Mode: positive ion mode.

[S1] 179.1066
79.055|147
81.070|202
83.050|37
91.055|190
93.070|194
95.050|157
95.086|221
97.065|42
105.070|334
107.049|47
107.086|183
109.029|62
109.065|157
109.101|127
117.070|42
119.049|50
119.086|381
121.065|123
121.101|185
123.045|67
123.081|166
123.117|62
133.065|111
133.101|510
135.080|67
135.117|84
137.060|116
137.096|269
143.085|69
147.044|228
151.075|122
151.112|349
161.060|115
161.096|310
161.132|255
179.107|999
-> Ion formula C11H15O2+; adduct and structure open. Estimated probability 1.00. tR 7.1 min.
Peak formulas, by exact mass: 79.055 C6H7+ loss of C5H8O2 | 81.070 C6H9+ loss of C5H6O2 | 83.050 C5H7O+ loss of C6H8O | 91.055 C7H7+ loss of C4H8O2 | 93.070 C7H9+ loss of C4H6O2 | 95.050 C6H7O+ loss of C5H8O | 95.086 C7H11+ loss of C4H4O2 | 97.065 C6H9O+ loss of C5H6O | 105.070 C8H9+ loss of C3H6O2 | 107.049 C7H7O+ loss of C4H8O | 107.086 C8H11+ loss of C3H4O2 | 109.029 C6H5O2+ loss of C5H10 | 109.065 C7H9O+ loss of C4H6O | 109.101 C8H13+ loss of C3H2O2 | 117.070 C9H9+ loss of C2H6O2 | 119.049 C8H7O+ loss of C3H8O | 119.086 C9H11+ loss of C2H4O2 | 121.065 C8H9O+ loss of C3H6O | 123.045 C7H7O2+ loss of C4H8 | 123.117 C9H15+ loss of C2O2 | 133.065 C9H9O+ loss of C2H6O | 135.117 C10H15+ loss of CO2 | 137.060 C8H9O2+ loss of C3H6 | 143.085 C11H11+ loss of 2 H2O | 151.075 C9H11O2+ loss of C2H4 | 151.112 C10H15O+ loss of CO | 161.096 C11H13O+ loss of H2O | 179.107 C11H15O2+ (precursor)

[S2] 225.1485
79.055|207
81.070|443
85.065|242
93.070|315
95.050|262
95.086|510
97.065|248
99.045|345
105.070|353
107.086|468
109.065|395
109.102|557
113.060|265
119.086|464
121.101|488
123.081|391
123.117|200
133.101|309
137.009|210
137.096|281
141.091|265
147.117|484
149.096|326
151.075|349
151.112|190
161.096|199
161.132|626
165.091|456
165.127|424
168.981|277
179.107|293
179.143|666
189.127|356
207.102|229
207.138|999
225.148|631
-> C13H21O3+; most likely C13H20O3 as [M+H]+. No structure assigned. Estimated probability 0.87. tR 7.1 min.
Peak formulas, by exact mass: 79.055 C6H7+ loss of C7H14O3 | 81.070 C6H9+ loss of C7H12O3 | 85.065 C5H9O+ loss of C8H12O2 | 93.070 C7H9+ loss of C6H12O3 | 95.050 C6H7O+ loss of C7H14O2 | 95.086 C7H11+ loss of C6H10O3 | 97.065 C6H9O+ loss of C7H12O2 | 99.045 C5H7O2+ loss of C8H14O | 105.070 C8H9+ loss of C5H12O3 | 107.086 C8H11+ loss of C5H10O3 | 109.065 C7H9O+ loss of C6H12O2 | 109.102 C8H13+ loss of C5H8O3 | 113.060 C6H9O2+ loss of C7H12O | 119.086 C9H11+ loss of C4H10O3 | 123.117 C9H15+ loss of C4H6O3 | 141.091 C8H13O2+ loss of C5H8O | 147.117 C11H15+ loss of C2H6O3 | 149.096 C10H13O+ loss of C3H8O2 | 151.075 C9H11O2+ loss of C4H10O | 151.112 C10H15O+ loss of C3H6O2 | 161.096 C11H13O+ loss of C2H8O2 | 161.132 C12H17+ loss of CH2O2 + H2O | 165.091 C10H13O2+ loss of C3H8O | 165.127 C11H17O+ loss of C2H4O2 | 179.107 C11H15O2+ loss of C2H6O | 179.143 C12H19O+ loss of CH2O2 | 189.127 C13H17O+ loss of 2 H2O | 207.138 C13H19O2+ loss of H2O | 225.148 C13H21O3+ (precursor)

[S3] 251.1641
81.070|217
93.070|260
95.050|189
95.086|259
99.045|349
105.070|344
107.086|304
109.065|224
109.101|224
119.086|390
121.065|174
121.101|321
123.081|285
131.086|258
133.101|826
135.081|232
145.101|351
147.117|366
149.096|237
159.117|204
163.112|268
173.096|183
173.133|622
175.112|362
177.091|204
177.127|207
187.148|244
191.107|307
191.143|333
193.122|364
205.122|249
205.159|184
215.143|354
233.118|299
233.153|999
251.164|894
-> Level 3: related to the [M+H-H2O]+ ion of Walleminone, C=C1CC(O)C(O)C(C)C(=O)CC2C1CC2(C)C, with +O (+15.9949 Da). 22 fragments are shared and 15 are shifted. Ion formula C15H23O3+. Likely change: an extra oxygen (hydroxylated or oxidized form). The scaffold is a hypothesis. tR 7.1 min.
Peak formulas, by exact mass: 81.070 C6H9+ loss of C9H14O3 | 93.070 C7H9+ loss of C8H14O3 | 95.050 C6H7O+ loss of C9H16O2 | 95.086 C7H11+ loss of C8H12O3 | 99.045 C5H7O2+ loss of C10H16O | 105.070 C8H9+ loss of C7H14O3 | 107.086 C8H11+ loss of C7H12O3 | 109.065 C7H9O+ loss of C8H14O2 | 109.101 C8H13+ loss of C7H10O3 | 119.086 C9H11+ loss of C6H12O3 | 121.065 C8H9O+ loss of C7H14O2 | 131.086 C10H11+ loss of C5H12O3 | 145.101 C11H13+ loss of C4H10O3 | 147.117 C11H15+ loss of C4H8O3 | 149.096 C10H13O+ loss of C5H10O2 | 159.117 C12H15+ loss of C3H8O3 | 163.112 C11H15O+ loss of C4H8O2 | 173.096 C12H13O+ loss of C3H10O2 | 173.133 C13H17+ loss of C2H6O3 | 175.112 C12H15O+ loss of C3H8O2 | 177.091 C11H13O2+ loss of C4H10O | 177.127 C12H17O+ loss of C3H6O2 | 191.107 C12H15O2+ loss of C3H8O | 191.143 C13H19O+ loss of C2H4O2 | 193.122 C12H17O2+ loss of C3H6O | 205.159 C14H21O+ loss of CH2O2 | 215.143 C15H19O+ loss of 2 H2O | 233.153 C15H21O2+ loss of H2O | 251.164 C15H23O3+ (precursor)

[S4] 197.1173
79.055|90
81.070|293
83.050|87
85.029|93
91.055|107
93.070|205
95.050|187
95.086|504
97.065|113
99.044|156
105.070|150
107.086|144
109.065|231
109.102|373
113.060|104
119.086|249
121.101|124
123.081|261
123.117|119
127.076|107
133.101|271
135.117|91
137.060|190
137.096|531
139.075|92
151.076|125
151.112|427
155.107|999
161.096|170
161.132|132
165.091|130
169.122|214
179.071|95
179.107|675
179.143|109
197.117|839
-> C11H17O3+; most likely C11H16O3 as [M+H]+. No structure assigned. Estimated probability 0.76. tR 7.1 min.
Structure candidates for C11H16O3 [M+H]+, most likely first: Loliolide, CC1(C)CC(O)CC2(C)OC(=O)C=C12 (0.14) | not listed (0.86)
Peak formulas, by exact mass: 79.055 C6H7+ loss of C5H10O3 | 81.070 C6H9+ loss of C5H8O3 | 83.050 C5H7O+ loss of C6H10O2 | 85.029 C4H5O2+ loss of C7H12O | 91.055 C7H7+ loss of C4H10O3 | 93.070 C7H9+ loss of C4H8O3 | 95.050 C6H7O+ loss of C5H10O2 | 95.086 C7H11+ loss of C4H6O3 | 97.065 C6H9O+ loss of C5H8O2 | 99.044 C5H7O2+ loss of C6H10O | 105.070 C8H9+ loss of C3H8O3 | 107.086 C8H11+ loss of C3H6O3 | 109.065 C7H9O+ loss of C4H8O2 | 109.102 C8H13+ loss of C3H4O3 | 113.060 C6H9O2+ loss of C5H8O | 119.086 C9H11+ loss of C2H6O3 | 123.117 C9H15+ loss of C2H2O3 | 127.076 C7H11O2+ loss of C4H6O | 135.117 C10H15+ loss of CH2O3 | 137.060 C8H9O2+ loss of C3H8O | 139.075 C8H11O2+ loss of C3H6O | 151.076 C9H11O2+ loss of C2H6O | 151.112 C10H15O+ loss of CH2O2 | 155.107 C9H15O2+ loss of C2H2O | 161.096 C11H13O+ loss of 2 H2O | 165.091 C10H13O2+ loss of CH4O | 169.122 C10H17O2+ loss of CO | 179.107 C11H15O2+ loss of H2O | 197.117 C11H17O3+ (precursor)

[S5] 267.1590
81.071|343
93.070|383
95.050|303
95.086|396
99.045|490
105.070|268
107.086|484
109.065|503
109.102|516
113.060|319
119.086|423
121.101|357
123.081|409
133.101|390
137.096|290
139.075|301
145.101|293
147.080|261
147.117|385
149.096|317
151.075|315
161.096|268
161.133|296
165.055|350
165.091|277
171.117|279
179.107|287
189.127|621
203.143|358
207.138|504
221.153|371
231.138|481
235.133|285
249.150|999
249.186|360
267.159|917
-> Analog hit: artemisinin | CC1CCC2C(C)C(=O)OC3OC4(C)CCC1C32OO4 | [M+H-H2O]+ | delta +2.0157 | +H2. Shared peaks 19, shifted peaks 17. Ion formula C15H23O4+. The link is tentative. tR 7.1 min.
Peak formulas, by exact mass: 81.071 C6H9+ loss of C9H14O4 | 93.070 C7H9+ loss of C8H14O4 | 95.050 C6H7O+ loss of C9H16O3 | 95.086 C7H11+ loss of C8H12O4 | 99.045 C5H7O2+ loss of C10H16O2 | 105.070 C8H9+ loss of C7H14O4 | 107.086 C8H11+ loss of C7H12O4 | 109.065 C7H9O+ loss of C8H14O3 | 109.102 C8H13+ loss of C7H10O4 | 119.086 C9H11+ loss of C6H12O4 | 145.101 C11H13+ loss of C4H10O4 | 147.080 C10H11O+ loss of C5H12O3 | 147.117 C11H15+ loss of C4H8O4 | 149.096 C10H13O+ loss of C5H10O3 | 151.075 C9H11O2+ loss of C6H12O2 | 161.096 C11H13O+ loss of C4H10O3 | 161.133 C12H17+ loss of C3H6O4 | 165.091 C10H13O2+ loss of C5H10O2 | 179.107 C11H15O2+ loss of C4H8O2 | 189.127 C13H17O+ loss of C2H6O3 | 203.143 C14H19O+ loss of CH2O2 + H2O | 207.138 C13H19O2+ loss of C2H4O2 | 221.153 C14H21O2+ loss of CH2O2 | 231.138 C15H19O2+ loss of 2 H2O | 249.150 C15H21O3+ loss of H2O | 267.159 C15H23O4+ (precursor)

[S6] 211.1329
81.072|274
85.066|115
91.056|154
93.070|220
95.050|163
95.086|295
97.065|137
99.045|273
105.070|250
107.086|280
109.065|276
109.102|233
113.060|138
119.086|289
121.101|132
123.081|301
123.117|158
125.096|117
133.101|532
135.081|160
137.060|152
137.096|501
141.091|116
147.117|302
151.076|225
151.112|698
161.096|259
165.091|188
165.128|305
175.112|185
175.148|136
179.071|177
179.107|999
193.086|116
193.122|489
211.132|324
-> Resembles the [M+H]+ spectrum of Methyl jasmonate (CCC=CCC1C(=O)CCC1CC(=O)OC, m/z 225.1485); the precursor differs by -CH2. (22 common, 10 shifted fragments) Ion C12H19O3+, neutral C12H18O3. Most simply one CH2 fewer (demethylated form or lower homolog), position undetermined. The scaffold is a hypothesis. tR 7.1 min.
Peak formulas, by exact mass: 93.070 C7H9+ loss of C5H10O3 | 95.050 C6H7O+ loss of C6H12O2 | 95.086 C7H11+ loss of C5H8O3 | 97.065 C6H9O+ loss of C6H10O2 | 105.070 C8H9+ loss of C4H10O3 | 107.086 C8H11+ loss of C4H8O3 | 109.065 C7H9O+ loss of C5H10O2 | 109.102 C8H13+ loss of C4H6O3 | 119.086 C9H11+ loss of C3H8O3 | 123.117 C9H15+ loss of C3H4O3 | 137.060 C8H9O2+ loss of C4H10O | 147.117 C11H15+ loss of CH2O2 + H2O | 151.076 C9H11O2+ loss of C3H8O | 151.112 C10H15O+ loss of C2H4O2 | 161.096 C11H13O+ loss of CH6O2 | 165.091 C10H13O2+ loss of C2H6O | 165.128 C11H17O+ loss of CH2O2 | 175.112 C12H15O+ loss of 2 H2O | 179.107 C11H15O2+ loss of CH4O | 193.122 C12H17O2+ loss of H2O | 211.132 C12H19O3+ (precursor)

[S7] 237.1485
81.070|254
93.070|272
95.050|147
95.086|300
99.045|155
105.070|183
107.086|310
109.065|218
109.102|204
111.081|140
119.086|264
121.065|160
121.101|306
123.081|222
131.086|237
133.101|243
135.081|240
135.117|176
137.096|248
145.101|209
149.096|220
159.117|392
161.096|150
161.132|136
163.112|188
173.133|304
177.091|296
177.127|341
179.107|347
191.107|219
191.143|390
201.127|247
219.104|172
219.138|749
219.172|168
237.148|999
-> Ion formula C14H21O3+; adduct and structure open. Estimated probability 1.00. tR 7.1 min.
Peak formulas, by exact mass: 81.070 C6H9+ loss of C8H12O3 | 93.070 C7H9+ loss of C7H12O3 | 95.050 C6H7O+ loss of C8H14O2 | 95.086 C7H11+ loss of C7H10O3 | 99.045 C5H7O2+ loss of C9H14O | 105.070 C8H9+ loss of C6H12O3 | 107.086 C8H11+ loss of C6H10O3 | 109.065 C7H9O+ loss of C7H12O2 | 109.102 C8H13+ loss of C6H8O3 | 111.081 C7H11O+ loss of C7H10O2 | 119.086 C9H11+ loss of C5H10O3 | 121.065 C8H9O+ loss of C6H12O2 | 131.086 C10H11+ loss of C4H10O3 | 135.117 C10H15+ loss of C4H6O3 | 145.101 C11H13+ loss of C3H8O3 | 149.096 C10H13O+ loss of C4H8O2 | 159.117 C12H15+ loss of C2H6O3 | 161.096 C11H13O+ loss of C3H8O2 | 161.132 C12H17+ loss of C2H4O3 | 163.112 C11H15O+ loss of C3H6O2 | 173.133 C13H17+ loss of CH2O2 + H2O | 177.091 C11H13O2+ loss of C3H8O | 177.127 C12H17O+ loss of C2H4O2 | 179.107 C11H15O2+ loss of C3H6O | 191.107 C12H15O2+ loss of C2H6O | 191.143 C13H19O+ loss of CH2O2 | 201.127 C14H17O+ loss of 2 H2O | 219.138 C14H19O2+ loss of H2O | 237.148 C14H21O3+ (precursor)

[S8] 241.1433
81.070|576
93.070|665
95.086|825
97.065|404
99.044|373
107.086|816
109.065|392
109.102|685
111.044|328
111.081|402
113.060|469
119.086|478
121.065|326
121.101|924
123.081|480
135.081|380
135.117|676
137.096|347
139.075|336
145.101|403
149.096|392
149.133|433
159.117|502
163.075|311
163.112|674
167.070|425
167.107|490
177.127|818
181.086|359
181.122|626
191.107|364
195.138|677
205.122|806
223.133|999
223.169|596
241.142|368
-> C13H21O4+; most likely C13H20O4 as [M+H]+. No structure assigned. Estimated probability 0.81. tR 7.1 min.
Peak formulas, by exact mass: 81.070 C6H9+ loss of C7H12O4 | 93.070 C7H9+ loss of C6H12O4 | 95.086 C7H11+ loss of C6H10O4 | 97.065 C6H9O+ loss of C7H12O3 | 99.044 C5H7O2+ loss of C8H14O2 | 107.086 C8H11+ loss of C5H10O4 | 109.065 C7H9O+ loss of C6H12O3 | 109.102 C8H13+ loss of C5H8O4 | 111.044 C6H7O2+ loss of C7H14O2 | 111.081 C7H11O+ loss of C6H10O3 | 113.060 C6H9O2+ loss of C7H12O2 | 119.086 C9H11+ loss of C4H10O4 | 121.065 C8H9O+ loss of C5H12O3 | 135.117 C10H15+ loss of C3H6O4 | 139.075 C8H11O2+ loss of C5H10O2 | 145.101 C11H13+ loss of C2H8O4 | 149.096 C10H13O+ loss of C3H8O3 | 149.133 C11H17+ loss of C2H4O4 | 159.117 C12H15+ loss of CH6O4 | 163.075 C10H11O2+ loss of C3H10O2 | 163.112 C11H15O+ loss of C2H6O3 | 167.070 C9H11O3+ loss of C4H10O | 167.107 C10H15O2+ loss of C3H6O2 | 177.127 C12H17O+ loss of CH2O2 + H2O | 181.086 C10H13O3+ loss of C3H8O | 181.122 C11H17O2+ loss of C2H4O2 | 191.107 C12H15O2+ loss of CH6O2 | 195.138 C12H19O2+ loss of CH2O2 | 205.122 C13H17O2+ loss of 2 H2O | 223.133 C13H19O3+ loss of H2O | 241.142 C13H21O4+ (precursor)

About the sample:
Species named by the depositors: Lingulodinium
Instrument: Q Exactive
This injection: material: sea spray aerosol (PPL extracted); method: positive mode; setting: coastal pier, red tide bloom
Study: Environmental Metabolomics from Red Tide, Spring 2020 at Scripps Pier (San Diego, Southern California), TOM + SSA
Keywords: DOM, TOM, Environmental Metabolomics, Sea Spray Aerosols, Red Tide, Dinoflagelate
